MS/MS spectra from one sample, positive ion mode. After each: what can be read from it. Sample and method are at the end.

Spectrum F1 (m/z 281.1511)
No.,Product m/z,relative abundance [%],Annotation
1,281.1524,26,C14H21N2O4+ (precursor)
2,279.1378,15,
3,272.1679,8,
4,264.1240,15,C14H18NO4+ (loss of NH3)
5,200.0735,10,C12H10NO2+ (loss of C2H11NO2)
6,166.0867,8,C9H12NO2+ (loss of C5H9NO2)
7,137.0774,20,
8,136.0764,100,C8H10NO+ (loss of C6H11NO3)
9,130.0683,9,
10,129.1064,10,
11,123.0796,12,C8H11O+ (loss of C6H10N2O3)
12,119.0506,18,C8H7O+ (loss of C6H14N2O3)
13,116.0704,23,C5H10NO2+ (loss of C9H11NO2)
14,110.0736,9,
Result: C14H21N2O4+; most likely C14H20N2O4 as [M+H]+. No structure assigned. Class: Carboxylic acids and derivatives. RT = 1.8 min.
Candidates for C14H20N2O4 [M+H]+, with the chance of each: Tyrosyl-Valine, CC(C)C(NC(=O)C(N)Cc1ccc(O)cc1)C(=O)O (0.15); CCCC(NC(=O)C(N)Cc1ccc(O)cc1)C(=O)O (in silico) (0.05); other (0.80)

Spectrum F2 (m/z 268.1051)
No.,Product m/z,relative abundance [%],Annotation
1,268.1054,33,C10H14N5O4+ (precursor)
2,205.0944,6,
3,187.0629,6,C9H7N4O+ (loss of CH7NO3)
4,182.0835,9,
5,163.0880,5,C9H11N2O+ (loss of CH3N3O3)
6,155.0831,6,C7H11N2O2+ (loss of C3H3N3O2)
7,153.0557,6,
8,152.9888,5,
9,152.0571,100,C5H6N5O+ (loss of C5H8O3)
10,139.8812,5,
11,136.0638,60,
12,135.0504,5,
13,121.0874,7,
14,120.0795,28,C8H10N+ (loss of C2H4N4O4)
Result: C10H14N5O4+; most likely C10H13N5O4 as [M+H]+. No structure assigned. RT = 1.0 min.
Candidates for C10H13N5O4 [M+H]+, with the chance of each: 2'-Deoxyguanosine, N=c1nc(O)c2ncn(C3CC(O)C(CO)O3)c2[nH]1 (0.18); Nc1nc(=O)c2ncn(C3OC(CO)CC3O)c2[nH]1 (0.06); N=c1c2ncn(C3OC(CO)CC3O)c2ncn1O (0.03); Nc1ncnc2c1N=C[N+]2([O-])C1CC(O)C(CO)O1 (0.03); other (0.70)

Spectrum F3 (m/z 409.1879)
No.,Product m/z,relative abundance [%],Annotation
1,206.1015,10,
2,205.0985,79,C11H13N2O2+
3,189.0766,11,
4,188.0728,100,C11H10NO2+
5,166.0749,7,
6,159.0949,8,
7,146.0612,19,C9H8NO+
8,144.0831,9,
9,143.0759,4,
10,136.0745,3,
11,132.0848,3,
12,129.1009,4,C6H13N2O+
13,114.0559,3,
14,86.0942,6,
Result: The ion is C22H25N4O4+. Class: Indoles and derivatives. RT = 1.9 min

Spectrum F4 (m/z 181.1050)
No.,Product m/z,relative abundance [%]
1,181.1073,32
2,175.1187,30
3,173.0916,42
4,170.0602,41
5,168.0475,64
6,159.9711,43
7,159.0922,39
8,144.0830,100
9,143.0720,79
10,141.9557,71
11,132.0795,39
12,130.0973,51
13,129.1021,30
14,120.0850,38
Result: Not annotated. RT = 1.6 min

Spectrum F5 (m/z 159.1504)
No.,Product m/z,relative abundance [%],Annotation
1,159.1511,64,C8H19N2O+ (precursor)
2,149.0332,5,
3,147.0280,5,
4,143.1255,6,
5,142.9884,5,
6,142.1238,100,C8H16NO+ (loss of NH3)
7,141.9555,5,
8,122.1021,6,
9,100.0763,7,C5H10NO+ (loss of C3H9N)
10,97.9678,4,
11,97.0150,4,
12,86.0928,4,
13,84.0796,4,C5H10N+ (loss of C3H9NO)
14,82.0852,4,
Result: C8H19N2O+; most likely C8H18N2O as [M+H]+. No structure assigned. RT = 1.5 min

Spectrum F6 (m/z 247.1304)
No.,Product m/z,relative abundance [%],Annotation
1,247.1292,100,C10H19N2O5+ (precursor)
2,230.0488,13,
3,229.1185,32,C10H17N2O4+ (loss of H2O)
4,212.0923,28,C10H14NO4+ (loss of H2O + NH3)
5,201.1210,22,
6,200.1387,15,
7,187.1083,21,C8H15N2O3+ (loss of C2H4O2)
8,166.0875,27,C9H12NO2+ (loss of CH7NO3)
9,144.0672,15,C6H10NO3+ (loss of C4H9NO2)
10,141.1037,21,C7H13N2O+ (loss of C3H6O4)
11,129.1041,13,C6H13N2O+ (loss of C4H6O4)
12,120.0819,14,C8H10N+ (loss of C2H9NO5)
13,119.0903,18,
14,118.0865,61,C5H12NO2+ (loss of C5H7NO3)
Result: C10H19N2O5+; most likely C10H18N2O5 as [M+H]+. No structure assigned. Class: Carboxylic acids and derivatives. RT = 1.2 min.
Candidates for C10H18N2O5 [M+H]+, with the chance of each: gamma-glutamylvaline, CC(C)C(NC(=O)CCC(N)C(=O)O)C(=O)O (0.14); other (0.86)

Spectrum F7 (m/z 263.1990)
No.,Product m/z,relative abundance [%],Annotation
1,246.1362,32,
2,228.1229,11,
3,218.1415,2,
4,201.1328,4,
5,200.1297,22,C10H18NO3+ (loss of C2H9NO)
6,182.1182,6,C10H16NO2+ (loss of C2H11NO2)
7,165.0549,3,
8,146.0278,2,
9,133.1048,12,
10,132.1025,100,C6H14NO2+ (loss of C6H13NO2)
11,132.0637,3,
12,128.1064,2,
13,113.0753,2,
14,86.0962,23,C5H12N+ (loss of C7H15NO4)
Result: The ion is C12H27N2O4+. Class: Carboxylic acids and derivatives. RT = 0.4 min

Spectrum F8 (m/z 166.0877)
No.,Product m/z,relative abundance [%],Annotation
1,166.0875,73,C9H12NO2+ (precursor)
2,156.0393,5,
3,154.0106,5,
4,150.0638,4,
5,149.0583,6,C9H9O2+ (loss of NH3)
6,149.0084,4,
7,143.9966,14,
8,129.1019,7,
9,124.0338,4,
10,121.0722,4,
11,120.0810,100,C8H10N+ (loss of CH2O2)
12,110.0368,5,
13,84.9597,14,
14,84.0793,9,C5H10N+ (loss of C4H2O2)
Result: The ion is C9H12NO2+. RT = 1.5 min.
Candidates, with the chance of each: Cinnamic acid, O=C(O)C=Cc1ccccc1 as [M+NH4]+ (0.23); Phenylalanine, NC(Cc1ccccc1)C(=O)O as [M+H]+ (0.09); other (0.68)

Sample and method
Source: Mus musculus
Instrument: maXis
Preparation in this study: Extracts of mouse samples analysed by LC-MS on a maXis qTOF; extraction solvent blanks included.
This injection: model: MUP-uPA
Dataset: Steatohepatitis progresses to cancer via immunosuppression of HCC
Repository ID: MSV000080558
